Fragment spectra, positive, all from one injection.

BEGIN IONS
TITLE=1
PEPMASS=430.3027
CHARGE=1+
86.097 999 C5H12N+
129.102 955 C6H13N2O+
84.081 613 C5H10N+
430.304 427 C20H40N5O5+ precursor
204.098 177 C7H14N3O4+
143.118 159 C7H15N2O+
199.180 155 C11H23N2O+
171.113 126 C8H15N2O2+
187.071 120 C7H11N2O4+
84.045 111 C4H6NO+
147.113 102 C6H15N2O2+
170.045 83 C7H8NO4+
147.076 83 C5H11N2O3+
157.134 81 C8H17N2O+
130.050 81 C5H8NO3+
242.150 77 C11H20N3O3+ loss of C9H20N2O2
130.086 68 C6H12NO2+
185.129 66 C9H17N2O2+
101.071 62 C4H9N2O+
260.197 62 C12H26N3O3+ loss of C8H14N2O2
110.072 62 C5H8N3+
183.149 60 C10H19N2O+
227.176 55 C12H23N2O2+
120.081 53 C8H10N+
228.170 52 C11H22N3O2+
185.165 51 C10H21N2O+
228.135 48 C10H18N3O3+
136.076 48 C8H10NO+
155.118 46 C8H15N2O+
101.108 45 C5H13N2+
102.055 43 C4H8NO2+
129.066 42 C5H9N2O2+
242.187 42 C12H24N3O2+ loss of C8H16N2O3
186.123 40
157.097 35
183.113 35
END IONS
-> Ion C20H40N5O5+, likely [M+H]+ of C20H39N5O5; structure open. Elutes at 2.7 min.

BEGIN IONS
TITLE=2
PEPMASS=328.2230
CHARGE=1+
116.071 999 C5H10NO2+
86.097 739 C5H12N+
185.165 522 C10H21N2O+ loss of C6H9NO3
229.155 346 C11H21N2O3+ loss of C5H9NO
215.139 269 C10H19N2O3+ loss of C6H11NO
213.160 193 C11H21N2O2+ loss of C5H9NO2
84.081 147 C5H10N+
129.102 135 C6H13N2O+ loss of C10H17NO3
328.221 70 C16H30N3O4+ precursor
120.081 69 C8H10N+
169.133 61 C9H17N2O+ loss of C7H13NO3
89.060 60
183.149 55 C10H19N2O+ loss of C6H11NO3
197.129 52 C10H17N2O2+ loss of C6H13NO2
110.072 51 C5H8N3+
84.045 51 C4H6NO+
211.144 36
201.124 36
99.045 33
END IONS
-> Ion C16H30N3O4+, likely [M+H]+ of C16H29N3O4; structure open. Likely class: Carboxylic acids and derivatives. Elutes at 3.2 min.
Candidates for C16H29N3O4 [M+H]+, with the chance of each: Val-Leu-Pro, CC(C)CC(NC(=O)C(N)C(C)C)C(=O)N1CCCC1C(=O)O, p=0.30 | Val-Ile-Pro, CCC(C)C(NC(=O)C(N)C(C)C)C(=O)N1CCCC1C(=O)O, p=0.11 | Diprotin B, CC(C)CC(NC(=O)C1CCCN1C(=O)C(N)C(C)C)C(=O)O, p=0.06 | Leu-Val-Pro, CC(C)CC(N)C(=O)NC(C(=O)N1CCCC1C(=O)O)C(C)C, p=0.03 | CCC(C)C(NC(=O)C1CCCN1C(=O)C(N)C(C)C)C(=O)O, p=0.03 | none of these, p=0.47

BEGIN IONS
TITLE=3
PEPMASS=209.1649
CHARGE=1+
96.081 999 C6H10N+ loss of C6H11NO
209.165 754 C12H21N2O+ precursor
120.081 440 C8H10N+ loss of C4H11NO
113.108 353 C6H13N2+ loss of C6H8O
156.077 212
110.072 174
86.097 114 C5H12N+ loss of C7H9NO
121.084 81
84.081 81 C5H10N+ loss of C7H11NO
89.060 76
103.055 66 C8H7+ loss of C4H14N2O
79.055 54 C6H7+ loss of C6H14N2O
191.119 48
129.102 45 C6H13N2O+ loss of C6H8
93.070 44 C7H9+ loss of C5H12N2O
95.050 40
149.096 39
157.081 34
107.086 33
103.076 33
97.065 31
END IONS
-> The ion is C12H21N2O+. Elutes at 2.4 min.

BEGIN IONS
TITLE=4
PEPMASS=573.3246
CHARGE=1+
185.165 999 C10H21N2O+
86.097 965 C5H12N+
213.160 787 C11H21N2O2+
133.061 733 C4H9N2O3+
342.202 554 C16H28N3O5+
201.123 330 C9H17N2O3+
229.118 272 C10H17N2O4+
232.129 216 C9H18N3O4+
183.113 209 C9H15N2O2+
441.271 121 C21H37N4O6+ loss of C4H8N2O3
129.102 120 C6H13N2O+
84.081 104 C5H10N+
102.055 79 C4H8NO2+
87.056 77 C3H7N2O+
361.172 71 C14H25N4O7+
211.107 70 C10H15N2O3+
413.276 69
215.103 62 C9H15N2O4+
343.161 61 C14H23N4O6+
84.045 58 C4H6NO+
328.187 51 C15H26N3O5+
END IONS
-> Ion C25H45N6O9+, likely [M+H]+ of C25H44N6O9; structure open. Likely class: Carboxylic acids and derivatives. Elutes at 2.8 min.

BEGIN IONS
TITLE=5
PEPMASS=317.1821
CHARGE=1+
158.092 999 C6H12N3O2+ loss of C7H13NO3
86.097 573 C5H12N+
186.087 537 C7H12N3O3+ loss of C6H13NO2
141.066 487 C6H9N2O2+ loss of C7H16N2O3
129.102 289 C6H13N2O+ loss of C7H12N2O4
124.040 266 C6H6NO2+ loss of C7H19N3O3
132.102 261 C6H14NO2+ loss of C7H11N3O3
84.081 247 C5H10N+
283.129 223
113.071 212 C5H9N2O+
237.123 206 C12H17N2O3+ loss of CH8N2O2
120.081 190 C8H10N+ loss of C5H15N3O5
87.056 163 C3H7N2O+
203.139 148 C9H19N2O3+ loss of C4H6N2O2
178.123 115 C11H16NO+ loss of C2H9N3O4
169.061 107 C7H9N2O3+ loss of C6H16N2O2
99.056 103 C4H7N2O+
241.118 100 C11H17N2O4+ loss of C2H8N2O
299.173 99 C13H23N4O4+ loss of H2O
254.150 96 C12H20N3O3+ loss of CH5NO2
317.186 95 C13H25N4O5+ precursor
129.066 95 C5H9N2O2+ loss of C8H16N2O3
143.118 94 C7H15N2O+ loss of C6H10N2O4
84.045 87 C4H6NO+
88.040 83 C3H6NO2+
98.024 81 C4H4NO2+
115.050 81 C4H7N2O2+
110.072 69 C5H8N3+
226.155 61 C11H20N3O2+ loss of C2H5NO3
175.087 54 C10H11N2O+ loss of C3H14N2O4
300.156 52 C13H22N3O5+ loss of NH3
234.124 52 C12H16N3O2+ loss of CH9NO3
96.045 51 C5H6NO+
147.076 47 C5H11N2O3+ loss of C8H14N2O2
157.134 47 C8H17N2O+ loss of C5H8N2O4
213.123 46 C10H17N2O3+ loss of C3H8N2O2
END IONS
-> Ion C13H25N4O5+, likely [M+H]+ of C13H24N4O5; structure open. Likely class: Polypeptides. Elutes at 2.1 min.
Candidates for C13H24N4O5 [M+H]+, with the chance of each: Asn-Ala-Leu, CC(C)CC(NC(=O)C(C)NC(=O)C(N)CC(N)=O)C(=O)O, p=0.19 | Asn-Ala-Ile, CCC(C)C(NC(=O)C(C)NC(=O)C(N)CC(N)=O)C(=O)O, p=0.11 | none of these, p=0.70

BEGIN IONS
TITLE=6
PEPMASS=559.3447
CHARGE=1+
129.102 999 C6H13N2O+
84.081 440 C5H10N+
559.347 370 C25H47N6O8+ precursor
86.097 341 C5H12N+
242.186 216 C12H24N3O2+
157.134 148 C8H17N2O+
228.134 141 C10H18N3O3+
313.223 140 C15H29N4O3+
341.218 129
185.129 79 C9H17N2O2+
426.307 62
182.129 56 C9H16N3O+
197.165 53 C11H21N2O+
147.077 52 C5H11N2O3+
84.045 46 C4H6NO+
295.213 42
210.124 42 C10H16N3O2+
155.118 40
185.165 34
201.123 32
END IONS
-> Ion C25H47N6O8+, likely [M+H]+ of C25H46N6O8; structure open. Likely class: Carboxylic acids and derivatives. Elutes at 2.5 min.

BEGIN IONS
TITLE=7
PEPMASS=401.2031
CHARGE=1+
86.097 999 C5H12N+
185.092 295 C8H13N2O3+
175.119 231 C6H15N4O2+
213.087 213 C9H13N2O4+ loss of C8H16N2O3
84.081 159 C5H10N+
129.102 144 C6H13N2O+
110.072 118 C5H8N3+
326.171 112 C15H24N3O5+ loss of C2H5NO2
158.092 105 C6H12N3O2+
183.149 103 C10H19N2O+
271.176 102 C12H23N4O3+ loss of C5H6O4
196.060 95 C9H10NO4+
187.108 95 C8H15N2O3+
116.071 85 C5H10NO2+
156.113 83 C7H14N3O+
106.050 72 C3H8NO3+
84.045 63 C4H6NO+
189.124 60 C8H17N2O3+
301.674 56
125.071 52 C6H9N2O+
286.176 50 C13H24N3O4+ loss of C4H5NO3
211.144 48 C11H19N2O2+ loss of C6H10N2O5
167.081 48 C8H11N2O2+
88.040 47 C3H6NO2+
215.139 45 C10H19N2O3+ loss of C7H10N2O4
115.087 44 C5H11N2O+
155.082 41 C7H11N2O2+
127.087 38
308.163 38
217.118 38
112.087 38
143.118 34
187.144 32
171.077 32
120.081 30
END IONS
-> Ion C17H29N4O7+, likely [M+H]+ of C17H28N4O7; structure open. Likely class: Polypeptides. Elutes at 2.5 min.

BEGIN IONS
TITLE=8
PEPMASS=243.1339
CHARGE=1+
86.097 999 C5H12N+ loss of C6H7NO4
84.045 539 C4H6NO+ loss of C7H13NO3
197.129 517 C10H17N2O2+ loss of CH2O2
132.102 457 C6H14NO2+ loss of C5H5NO2
100.113 381 C6H14N+ loss of C5H5NO4
84.081 183 C5H10N+ loss of C6H9NO4
129.102 160
225.160 140
200.140 123
129.066 119 C5H9N2O2+ loss of C6H10O2
175.119 83
189.135 69
116.071 64 C5H10NO2+ loss of C6H9NO2
130.087 59 C6H12NO2+ loss of C5H7NO2
114.092 57 C6H12NO+ loss of C5H7NO3
127.050 55
83.061 44
115.087 41
187.144 40
110.072 39
141.065 39
157.097 35
109.102 34
225.124 31 C11H17N2O3+ loss of H2O
107.086 31
119.086 30 C9H11+ loss of C2H8N2O4
END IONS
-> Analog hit: Pyroglutamylvaline | CC(C)C(NC(=O)C1CCC(=O)N1)C(=O)O | [M+H]+ | delta +14.0157 | +CH2. Ion C11H19N2O4+, neutral C11H18N2O4. Treat the relationship as a lead only. Elutes at 1.6 min.

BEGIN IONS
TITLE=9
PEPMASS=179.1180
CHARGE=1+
137.107 999 C8H13N2+ loss of C2H2O
161.107 876 C10H13N2+ loss of H2O
179.118 161 C10H15N2O+ precursor
120.081 92 C8H10N+ loss of C2H5NO
END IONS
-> The ion is C10H15N2O+. Likely class: Benzene and substituted derivatives. Elutes at 2.9 min.

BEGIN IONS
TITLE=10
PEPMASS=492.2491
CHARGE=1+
86.097 999 C5H12N+
129.102 556 C6H13N2O+
84.081 453 C5H10N+
254.150 384 C12H20N3O3+
104.053 378 C4H10NS+
113.071 315 C5H9N2O+
120.081 311 C8H10N+
197.129 239 C10H17N2O2+
187.108 228 C8H15N2O3+
84.045 222 C4H6NO+
189.069 215
161.074 211 C6H13N2OS+
187.144 186 C9H19N2O2+
327.203 183 C15H27N4O4+ loss of C5H11NO3S
110.072 145 C5H8N3+
215.139 143 C10H19N2O3+
136.076 130 C8H10NO+
142.123 126 C8H16NO+
221.095 115
102.055 108 C4H8NO2+
272.160 106 C12H22N3O4+
171.149 96 C9H19N2O+
278.117 94 C10H20N3O4S+
101.071 93 C4H9N2O+
159.077 83 C6H11N2O3+
116.071 80 C5H10NO2+
141.102 79 C7H13N2O+
169.097 78 C8H13N2O2+
201.123 77 C9H17N2O3+
169.134 72 C9H17N2O+
147.076 66 C5H11N2O3+
130.050 62 C5H8NO3+
230.113 61 C9H16N3O4+
173.092 60 C7H13N2O3+
290.116 60 C11H20N3O4S+
157.133 59 C8H17N2O+
END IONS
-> Ion C20H38N5O7S+, likely [M+H]+ of C20H37N5O7S; structure open. Elutes at 3.0 min.

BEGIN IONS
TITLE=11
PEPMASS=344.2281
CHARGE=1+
89.060 999 C4H9O2+
133.086 738 C6H13O3+
327.201 359 C14H31O8+ loss of NH3
86.097 211
177.112 155 C8H17O4+ loss of C6H17NO4
84.081 89
129.102 71
283.175 40
239.149 39
84.045 34
120.081 33
END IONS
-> The ion is C14H34NO8+. Likely class: Organooxygen compounds. Elutes at 3.3 min.

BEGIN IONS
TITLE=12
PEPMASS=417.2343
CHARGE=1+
86.097 999 C5H12N+
143.118 182 C7H15N2O+
247.129 177 C10H19N2O5+ loss of C8H14N2O2
171.113 175 C8H15N2O2+
201.123 145 C9H17N2O3+
129.102 142 C6H13N2O+
84.081 133 C5H10N+
157.134 123 C8H17N2O+
189.123 99 C8H17N2O3+
183.113 92 C9H15N2O2+
84.045 86 C4H6NO+
185.129 86 C9H17N2O2+
185.165 72 C10H21N2O+
229.119 71 C10H17N2O4+ loss of C8H16N2O3
171.149 64 C9H19N2O+
148.060 58 C5H10NO4+
102.055 51 C4H8NO2+
118.087 50 C5H12NO2+
199.144 50 C10H19N2O2+
215.139 50 C10H19N2O3+
233.113 48 C9H17N2O5+ loss of C9H16N2O2
213.160 48 C11H21N2O2+
120.081 47 C8H10N+
215.103 45 C9H15N2O4+
110.072 45 C5H8N3+
219.133 44 C9H19N2O4+ loss of C9H14N2O3
187.108 42 C8H15N2O3+
199.180 42 C11H23N2O+
229.155 40 C11H21N2O3+ loss of C7H12N2O4
169.097 40 C8H13N2O2+
136.076 37
197.129 36
116.071 36
243.134 34
203.139 32
130.050 32
END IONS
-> Ion C18H33N4O7+, likely [M+H]+ of C18H32N4O7; structure open. Elutes at 2.8 min.

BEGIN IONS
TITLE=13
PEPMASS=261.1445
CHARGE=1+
197.129 999 C10H17N2O2+ loss of CH2O2 + H2O
86.097 906 C5H12N+ loss of C6H9NO5
132.102 868 C6H14NO2+ loss of C5H7NO3
243.134 744 C11H19N2O4+ loss of H2O
84.045 658 C4H6NO+ loss of C7H15NO4
102.055 148 C4H8NO2+ loss of C7H13NO3
129.066 94 C5H9N2O2+ loss of C6H12O3
225.123 88 C11H17N2O3+ loss of 2 H2O
141.066 86 C6H9N2O2+ loss of C5H12O3
120.081 80 C8H10N+ loss of C3H11NO5
84.081 59 C5H10N+ loss of C6H11NO5
129.102 53 C6H13N2O+ loss of C5H8O4
END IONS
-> The ion is C11H21N2O5+. Likely class: Carboxylic acids and derivatives. Elutes at 1.9 min.

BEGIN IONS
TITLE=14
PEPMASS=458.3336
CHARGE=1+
86.097 999 C5H12N+
129.102 793 C6H13N2O+
84.081 599 C5H10N+
84.045 229 C4H6NO+
185.165 193 C10H21N2O+
120.081 154 C8H10N+
136.076 153 C8H10NO+
213.160 141 C11H21N2O2+
183.149 118 C10H19N2O+
133.061 117 C4H9N2O3+
110.072 113 C5H8N3+
199.181 107 C11H23N2O+
246.145 98 C10H20N3O4+
227.175 95 C12H23N2O2+
102.055 93 C4H8NO2+
173.129 89 C8H17N2O2+
228.171 85 C11H22N3O2+
143.118 81 C7H15N2O+
171.113 79 C8H15N2O2+
116.071 72 C5H10NO2+
171.149 71 C9H19N2O+
101.071 68 C4H9N2O+
155.082 61 C7H11N2O2+
270.182 60 C13H24N3O3+ loss of C9H20N2O2
115.087 59 C5H11N2O+
143.082 57 C6H11N2O2+
130.050 54 C5H8NO3+
208.108 51 C10H14N3O2+
440.252 50
233.149 49 C10H21N2O4+
199.144 49 C10H19N2O2+
157.134 48 C8H17N2O+
201.123 48 C9H17N2O3+
232.129 48 C9H18N3O4+
132.102 47 C6H14NO2+
87.056 47 C3H7N2O+
END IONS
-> Ion C22H44N5O5+, likely [M+H]+ of C22H43N5O5; structure open. Elutes at 3.2 min.

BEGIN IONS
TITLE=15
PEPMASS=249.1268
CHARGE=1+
150.058 999 C5H12NO2S+ loss of C5H9NO
249.125 549 C10H21N2O3S+ precursor
104.053 346 C4H10NS+ loss of C6H11NO3
133.032 202 C5H9O2S+ loss of C5H12N2O
155.118 98 C8H15N2O+ loss of C2H6O2S
231.114 91
86.097 90
187.123 86
203.121 71 C9H19N2OS+ loss of CH2O2
201.123 65 C9H17N2O3+ loss of CH4S
110.072 56
84.081 43
156.077 33
231.151 33
158.097 31
130.050 30
END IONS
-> Level 3: related to the [M+H]+ ion of Met-C4:0, CCCC(=O)NC(CCSC)C(=O)O, with +CH3N (+29.0265 Da). Formula C10H20N2O3S, [M+H]+. The formula is firmer than the structure. Elutes at 1.6 min.

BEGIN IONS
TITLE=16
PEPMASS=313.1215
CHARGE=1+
136.076 999 C8H10NO+ loss of C6H11NO3S
104.053 150 C4H10NS+
86.097 102 C5H12N+
150.058 72 C5H12NO2S+ loss of C9H9NO2
119.049 68 C8H7O+ loss of C6H14N2O3S
91.055 67
84.081 59 C5H10N+
313.121 58 C14H21N2O4S+ precursor
110.072 56
129.102 36
219.113 32 C12H15N2O2+ loss of C2H6O2S
END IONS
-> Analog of H-Phe-Met-OH (CSCCC(NC(=O)C(N)Cc1ccccc1)C(=O)O); mass difference +15.9949, +O. So [M+H]+ of C14H20N2O4S. Suggests an extra oxygen (hydroxylated or oxidized form). The link is tentative. Elutes at 2.3 min.

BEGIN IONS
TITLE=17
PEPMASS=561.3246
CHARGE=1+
173.092 999 C7H13N2O3+
173.128 840 C8H17N2O2+
201.123 829 C9H17N2O3+
145.097 680 C6H13N2O2+
86.097 651 C5H12N+
355.198 632
129.102 429 C6H13N2O+
84.081 329 C5H10N+
183.113 321 C9H15N2O2+
454.267 315 C21H36N5O6+ loss of C3H9NO3
272.160 275 C12H22N3O4+
373.208 253 C16H29N4O6+ loss of C8H16N2O3
101.071 212 C4H9N2O+
84.045 185 C4H6NO+
254.150 174 C12H20N3O3+
227.139 171 C11H19N2O3+
337.187 165
189.124 161 C8H17N2O3+
143.118 121 C7H15N2O+
290.171 111 C12H24N3O5+
110.072 107 C5H8N3+
120.081 101 C8H10N+
187.144 97 C9H19N2O2+
282.181 94 C14H24N3O3+
187.108 91 C8H15N2O3+
436.255 91
472.277 89 C21H38N5O7+ loss of C3H7NO2
155.118 89 C8H15N2O+
130.050 84 C5H8NO3+
215.139 83 C10H19N2O3+
136.076 82 C8H10NO+
102.055 78 C4H8NO2+
238.118 76 C11H16N3O3+
197.128 75 C10H17N2O2+
284.160 74 C13H22N3O4+
104.053 73
END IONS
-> Ion C24H45N6O9+, likely [M+H]+ of C24H44N6O9; structure open. Elutes at 2.9 min.

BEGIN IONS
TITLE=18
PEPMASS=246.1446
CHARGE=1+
166.086 999 C9H12NO2+ loss of CH8N2O2
212.092 980
141.102 707 C7H13N2O+ loss of C3H7NO3
187.108 600 C8H15N2O3+ loss of C2H5NO
87.056 510 C3H7N2O+ loss of C7H13NO3
86.097 480 C5H12N+ loss of C5H8N2O4
246.148 479
229.119 410 C10H17N2O4+ loss of NH3
200.139 283 C9H18N3O2+ loss of CH2O2
110.024 273 C5H4NO2+ loss of C5H16N2O2
132.102 257 C6H14NO2+ loss of C4H6N2O2
84.081 174 C5H10N+ loss of C5H10N2O4
183.113 160 C9H15N2O2+ loss of CH5NO2
120.081 133 C8H10N+ loss of C2H10N2O4
129.102 121 C6H13N2O+ loss of C4H7NO3
113.108 120 C6H13N2+ loss of C4H7NO4
211.108 110 C10H15N2O3+ loss of H2O + NH3
155.118 101 C8H15N2O+ loss of C2H5NO3
98.024 94 C4H4NO2+ loss of C6H16N2O2
169.098 89 C8H13N2O2+ loss of C2H7NO2
85.040 76 C3H5N2O+ loss of C7H15NO3
124.040 71 C6H6NO2+ loss of C4H14N2O2
130.086 69 C6H12NO2+ loss of C4H8N2O2
147.113 65 C6H15N2O2+ loss of C4H5NO2
84.045 55 C4H6NO+ loss of C6H14N2O3
228.137 52
124.022 45
138.092 32
END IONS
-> Ion C10H20N3O4+, likely [M+H]+ of C10H19N3O4; structure open. Likely class: Carboxylic acids and derivatives. Elutes at 1.7 min.
Candidates for C10H19N3O4 [M+H]+, with the chance of each: Asparaginyl-Isoleucine, CCC(C)C(NC(=O)C(N)CC(N)=O)C(=O)O, p=0.18 | Asn-Leu, CC(C)CC(NC(=O)C(N)CC(N)=O)C(=O)O, p=0.04 | none of these, p=0.78

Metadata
Study organism: Lingulodinium
Instrument: Q Exactive
Run details: setting: coastal pier, red tide bloom; method: positive mode; material: seawater dissolved organic matter (PPL extracted)
Study: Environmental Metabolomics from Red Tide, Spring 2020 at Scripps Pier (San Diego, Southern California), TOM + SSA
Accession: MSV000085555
